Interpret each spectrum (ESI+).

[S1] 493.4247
79.054 <14.49>(C6H7+) 81.070 <69.43>(C6H9+) 83.086 <52.98>(C6H11+) 85.101 <35.33>(C6H13+)
93.070 <21.75>(C7H9+) 95.086 <87.26>(C7H11+) 97.065 <14.81>(C6H9O+) 97.101 <42.82>(C7H13+)
107.086 <24.41>(C8H11+) 109.101 <58.01>(C8H13+) 111.081 <21.92>(C7H11O+) 111.117 <11.76>(C8H15+)
121.101 <54.88> 123.117 <22.92> 135.117 <47.58> 139.112 <11.72>(C9H15O+)
149.132 <23.85>(C11H17+) 163.148 <12.57>(C12H19+) 191.180 <13.10>(C14H23+) 219.214 <11.18>
226.217 <36.89> 236.238 <13.00> 257.215 <11.30> 264.268 <51.12>
265.271 <19.24> 285.242 <12.49>(C17H33O3+) 447.347 <24.26> 493.424 <100.00>(C31H57O4+ (precursor))
ID: C31H57O4+; most likely C31H58O5 as [M+H-H2O]+. No structure assigned. RT 9.3 min.

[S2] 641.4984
99.117 <12.60>(C7H15+) 371.280 <4.10>(C21H39O5+) 447.347 <7.60> 497.384 <100.00>(C29H53O6+)
498.387 <38.21> 499.390 <5.03>
ID: C37H69O8+; most likely C37H68O8 as [M+H]+. No structure assigned. RT 9.4 min.
Possible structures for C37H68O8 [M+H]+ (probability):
- CCCCC(CC)C(=O)OCC(COC(=O)C(CC)CCCC)(COC(=O)C(CC)CCCC)COC(=O)C(CC)CCCC, p=0.27
- [3-octanoyloxy-2,2-bis(octanoyloxymethyl)propyl] octanoate, CCCCCCCC(=O)OCC(COC(=O)CCCCCCC)(COC(=O)CCCCCCC)COC(=O)CCCCCCC, p=0.12
- CCCC(CCC)C(=O)OCC(COC(=O)C(CCC)CCC)(COC(=O)C(CCC)CCC)COC(=O)C(CCC)CCC, p=0.05
- other, p=0.56

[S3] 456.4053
85.029 <100.00>(C4H5O2+) 86.032 <4.10> 95.086 <4.64>(C7H11+) 397.332 <4.92>(C24H45O4+)
456.405 <48.36>(C27H54NO4+ (precursor))
ID: Lipid: CAR 20:0 (C27H53NO4, [M+H]+). RT 9.4 min.

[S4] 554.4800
79.054 <7.75>(C6H7+) 81.070 <26.64>(C6H9+) 83.086 <25.32>(C6H11+) 93.070 <12.88>(C7H9+)
95.086 <30.40>(C7H11+) 97.065 <6.74>(C6H9O+) 97.101 <20.91>(C7H13+) 107.086 <11.56>(C8H11+)
109.101 <22.79>(C8H13+) 111.080 <19.56>(C7H11O+) 111.117 <7.91>(C8H15+) 121.101 <37.87>
123.117 <12.79> 135.117 <28.32> 149.133 <8.94>(C11H17+) 191.179 <13.06>(C14H23+)
209.190 <10.31>(C14H25O+) 219.211 <9.59>(C16H27+) 237.221 <8.70>(C16H29O+) 283.226 <100.00>(C17H31O3+)
284.230 <21.75> 285.242 <19.38>(C17H33O3+) 297.241 <6.98>(C18H33O3+) 311.257 <95.85>(C19H35O3+)
312.261 <24.52> 447.346 <6.95> 519.440 <28.22>(C33H59O4+) 520.445 <12.63>
ID: Level 3: DG 14:1_16:1 | C33H60O5 | [M+NH4]+. RT 9.4 min.

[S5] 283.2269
79.054 <22.11>(C6H7+) 81.070 <84.08>(C6H9+) 83.086 <89.36>(C6H11+) 85.101 <51.03>(C6H13+)
93.070 <44.85>(C7H9+) 95.086 <100.00>(C7H11+) 97.065 <36.74>(C6H9O+) 97.101 <75.98>(C7H13+)
107.086 <46.34>(C8H11+) 109.101 <69.58>(C8H13+) 111.080 <38.43>(C7H11O+) 111.117 <34.50>(C8H15+)
121.101 <84.23> 123.117 <29.74> 125.096 <21.44>(C8H13O+) 135.117 <74.37>
139.112 <25.15>(C9H15O+) 149.133 <45.17>(C11H17+) 153.127 <17.35>(C10H17O+) 163.150 <20.94>
167.143 <11.60>(C11H19O+) 177.164 <15.50>(C13H21+) 191.179 <25.20>(C14H23+) 205.195 <10.51>(C15H25+)
209.193 <11.21> 247.242 <32.06> 265.257 <17.58> 283.226 <86.52>(C17H31O3+ (precursor))
ID: Composition C17H31O3+; not identified further. RT 9.4 min.

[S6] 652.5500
81.070 <31.96>(C6H9+) 83.086 <21.33>(C6H11+) 85.101 <16.26>(C6H13+) 93.070 <12.77>(C7H9+)
95.086 <39.55>(C7H11+) 97.101 <19.64>(C7H13+) 107.085 <14.22>(C8H11+) 109.101 <21.59>(C8H13+)
113.096 <17.57>(C7H13O+) 121.101 <21.69> 133.103 <9.55> 135.117 <22.05>
149.132 <17.00>(C11H17+) 250.253 <23.01>(C17H32N+) 268.263 <10.37>(C17H34NO+) 279.231 <14.76>(C18H31O2+)
311.259 <15.49>(C19H35O3+) 313.273 <23.49>(C19H37O3+) 331.130 <18.85> 337.274 <15.26>(C21H37O3+)
339.290 <100.00>(C21H39O3+) 340.292 <19.52> 353.269 <27.66>(C21H37O4+) 381.300 <11.41>(C23H41O4+)
447.356 <9.76> 617.515 <43.60>(C39H69O5+) 618.517 <19.34> 636.629 <17.53>
ID: Composition C39H74NO6+; not identified further. Class: Glycerolipids. RT 9.4 min.

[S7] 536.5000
81.070 <11.25>(C6H9+) 82.065 <6.02>(C5H8N+) 83.086 <8.61>(C6H11+) 93.070 <4.92>(C7H9+)
95.086 <14.54>(C7H11+) 97.101 <6.79>(C7H13+) 107.086 <4.39>(C8H11+) 109.101 <10.10>(C8H13+)
121.101 <10.50> 123.117 <5.22> 135.117 <6.46> 236.237 <9.72>(C16H30N+)
250.252 <7.00>(C17H32N+) 252.268 <8.07>(C17H34N+) 262.253 <22.39>(C18H32N+) 263.257 <4.85>
264.268 <100.00>(C18H34N+) 265.272 <21.61> 282.279 <20.31>(C18H36NO+) 283.227 <12.83>(C17H31O3+)
311.258 <12.24>(C19H35O3+) 518.494 <8.16>(C34H64NO2+)
ID: C34H66NO3+; most likely C34H65NO3 as [M+H]+. No structure assigned. RT 9.5 min.

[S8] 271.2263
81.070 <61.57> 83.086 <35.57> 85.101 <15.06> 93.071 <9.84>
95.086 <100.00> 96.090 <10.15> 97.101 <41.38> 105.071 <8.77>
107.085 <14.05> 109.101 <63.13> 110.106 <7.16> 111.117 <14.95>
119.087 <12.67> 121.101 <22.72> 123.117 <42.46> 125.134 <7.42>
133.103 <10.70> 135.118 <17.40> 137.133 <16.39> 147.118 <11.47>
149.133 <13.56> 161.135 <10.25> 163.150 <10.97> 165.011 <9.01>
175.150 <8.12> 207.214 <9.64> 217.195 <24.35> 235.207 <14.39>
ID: No confident match or formula. RT 9.5 min.

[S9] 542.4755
81.070 <51.95>(C6H9+) 83.086 <31.49>(C6H11+) 85.102 <17.25>(C6H13+) 93.071 <13.72>(C7H9+)
95.086 <67.58>(C7H11+) 97.102 <30.81>(C7H13+) 107.087 <11.48> 109.101 <40.21>(C8H13+)
111.082 <12.26> 121.103 <29.66> 123.118 <23.97> 135.117 <27.86>
257.215 <11.29>(C18H27N+•) 264.273 <11.17> 271.226 <100.00>(C16H31O3+) 272.230 <20.15>
283.226 <27.42>(C17H31O3+) 285.242 <78.81>(C17H33O3+) 286.250 <13.96> 297.247 <34.89>
299.257 <74.85>(C18H35O3+) 300.266 <14.00> 311.258 <40.87>(C19H35O3+) 312.266 <13.59>
447.355 <13.09> 507.439 <57.67>(C32H59O4+) 508.443 <29.54> 542.476 <12.15>(C32H64NO5+ (precursor))
ID: diacylglycerol; DG 29:1; C32H60O5; [M+NH4]+. RT 9.5 min.

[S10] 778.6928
81.070 <78.37>(C6H9+) 83.086 <43.97>(C6H11+) 85.102 <19.34>(C6H13+) 89.061 <20.14>
93.071 <20.94>(C7H9+) 95.086 <91.16>(C7H11+) 97.101 <44.43>(C7H13+) 107.087 <20.68>
109.101 <62.35>(C8H13+) 111.082 <19.70> 121.101 <52.25> 123.117 <33.15>
135.117 <32.74> 255.232 <100.00>(C16H31O2+) 256.235 <29.39> 269.252 <18.84>
283.262 <97.51>(C18H35O2+) 284.265 <27.37> 447.355 <20.46> 479.410 <30.64>(C30H55O4+)
507.442 <86.91>(C32H59O4+) 508.445 <35.01> 519.441 <31.10>(C33H59O4+) 521.456 <30.76>(C33H61O4+)
522.470 <17.75> 535.471 <53.56>(C34H63O4+) 536.486 <20.81> 547.475 <22.92>(C35H63O4+)
ID: Composition C48H92NO6+; not identified further. Class: Glycerolipids. RT 9.7 min.

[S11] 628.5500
81.070 <53.71>(C6H9+) 83.086 <34.40>(C6H11+) 85.101 <28.76>(C6H13+) 93.071 <13.35>(C7H9+)
95.085 <67.04>(C7H11+) 97.101 <40.11>(C7H13+) 107.087 <12.51> 109.101 <52.83>(C8H13+)
110.072 <34.52> 111.118 <17.71> 121.102 <20.13> 123.117 <21.33>
127.113 <11.80> 135.118 <14.11> 291.193 <34.57> 313.273 <100.00>(C19H37O3+)
314.282 <14.18> 317.213 <14.22> 319.229 <15.15> 327.258 <20.91>(C22H33NO+•)
339.296 <15.49> 341.305 <65.72>(C21H41O3+) 342.314 <13.01>(C24H40N+) 355.285 <24.49>(C21H39O4+)
447.354 <15.99> 577.518 <54.00> 593.515 <84.38>(C37H69O5+) 594.517 <37.38>
ID: Composition C37H74NO6+; not identified further. RT 9.7 min.

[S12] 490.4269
83.086 <5.71>(C6H11+) 97.101 <6.04>(C7H13+) 111.117 <4.98>(C8H15+) 147.080 <5.57>(C10H11O+)
149.096 <5.39>(C10H13O+) 165.091 <29.44>(C10H13O2+) 207.102 <100.00>(C12H15O3+) 208.105 <14.07>
473.399 <9.50> 474.402 <4.20>
ID: alpha-TOCHOPHERYL ACETATE, C31H52O3, [M+NH4]+, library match (level 2). SMILES CC(=O)Oc1c(C)c(C)c2c(c1C)CCC(C)(CCCC(C)CCCC(C)CCCC(C)C)O2 Chain isomers are possible. RT 9.7 min.

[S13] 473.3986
83.086 <5.45>(C6H11+) 97.101 <6.77>(C7H13+) 111.117 <4.56>(C8H15+) 147.080 <7.18>(C10H11O+)
149.096 <6.37>(C10H13O+) 153.091 <4.49>(C9H13O2+) 164.083 <7.84> 165.091 <58.11>(C10H13O2+)
166.094 <7.83> 207.102 <100.00>(C12H15O3+) 208.105 <14.12> 430.381 <15.38>
431.385 <12.45> 447.346 <4.14>
ID: C31H52O3, [M+H]+: alpha-TOCHOPHERYL ACETATE or an isomer (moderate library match). CC(=O)Oc1c(C)c(C)c2c(c1C)CCC(C)(CCCC(C)CCCC(C)CCCC(C)C)O2 Chain isomers are possible. RT 9.8 min.

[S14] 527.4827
81.070 <37.30>(C6H9+) 83.086 <13.78>(C6H11+) 93.070 <17.09>(C7H9+) 95.086 <60.06>(C7H11+)
97.101 <13.77>(C7H13+) 107.085 <26.29>(C8H11+) 109.101 <49.71>(C8H13+) 111.117 <8.48>(C8H15+)
119.086 <100.00>(C9H11+) 120.089 <8.40> 121.101 <36.50> 123.117 <31.30>
133.101 <65.97>(C10H13+) 135.117 <39.09> 137.133 <12.10>(C10H17+) 147.117 <15.44>(C11H15+)
149.133 <41.77>(C11H17+) 150.136 <7.17> 161.133 <14.95>(C12H17+) 163.148 <38.50>(C12H19+)
175.148 <9.53>(C13H19+) 177.164 <18.98>(C13H21+) 189.164 <11.94>(C14H21+) 191.179 <24.57>(C14H23+)
203.179 <11.58>(C15H23+) 217.195 <14.73>(C16H25+) 273.257 <23.06>(C20H33+) 447.346 <9.75>
ID: Best ion formula, uncertain: C36H63O2+. This ion alone may not settle the call. RT 9.8 min.

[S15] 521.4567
79.054 <10.57>(C6H7+) 81.070 <53.27>(C6H9+) 83.086 <36.25>(C6H11+) 85.101 <26.51>(C6H13+)
93.070 <13.13>(C7H9+) 95.086 <61.43>(C7H11+) 97.065 <5.32>(C6H9O+) 97.101 <30.03>(C7H13+)
107.086 <11.02>(C8H11+) 109.101 <35.62>(C8H13+) 111.080 <14.73>(C7H11O+) 111.117 <11.94>(C8H15+)
121.101 <41.77> 123.117 <22.85> 135.117 <28.98> 137.133 <10.38>(C10H17+)
149.132 <11.96>(C11H17+) 163.148 <5.76>(C12H19+) 211.206 <11.24>(C14H27O+) 219.211 <12.46>(C16H27+)
237.221 <9.93>(C16H29O+) 268.263 <13.32> 280.263 <7.51> 282.284 <5.04>
285.242 <20.26>(C17H33O3+) 296.294 <5.08> 447.346 <12.98> 521.456 <100.00>(C33H61O4+ (precursor))
ID: C33H61O4+; most likely C33H62O5 as [M+H-H2O]+. No structure assigned. RT 9.9 min.

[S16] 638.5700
81.070 <43.19>(C6H9+) 83.086 <30.47>(C6H11+) 85.101 <12.37>(C6H13+) 93.070 <12.46>(C7H9+)
95.086 <46.61>(C7H11+) 97.101 <27.59>(C7H13+) 109.101 <26.00>(C8H13+) 121.101 <27.08>
123.118 <12.57> 135.117 <24.30> 223.052 <16.19> 236.237 <13.26>(C16H30N+)
237.079 <14.27> 283.263 <17.26>(C18H35O2+) 311.262 <15.39>(C22H33N+•) 313.273 <49.90>(C19H37O3+)
314.276 <12.59> 339.290 <100.00>(C21H39O3+) 340.293 <26.54> 341.304 <20.36>(C21H41O3+)
365.304 <24.26>(C23H41O3+) 367.321 <18.44>(C23H43O3+) 447.346 <13.89> 509.184 <15.50>
603.534 <47.66>(C39H71O4+) 604.539 <20.58> 621.309 <14.60> 622.610 <14.61>
ID: Fragments are those of a diacylglycerol. Mass fits DG 36:2, C39H72O5, as [M+NH4]+. RT 9.9 min.

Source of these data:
The study covers: Homo sapiens, Propionibacterium acnes
MS platform: Q Exactive
Preparation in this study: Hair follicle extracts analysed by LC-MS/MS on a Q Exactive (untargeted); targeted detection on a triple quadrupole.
Study: hair follicles propimycin detection
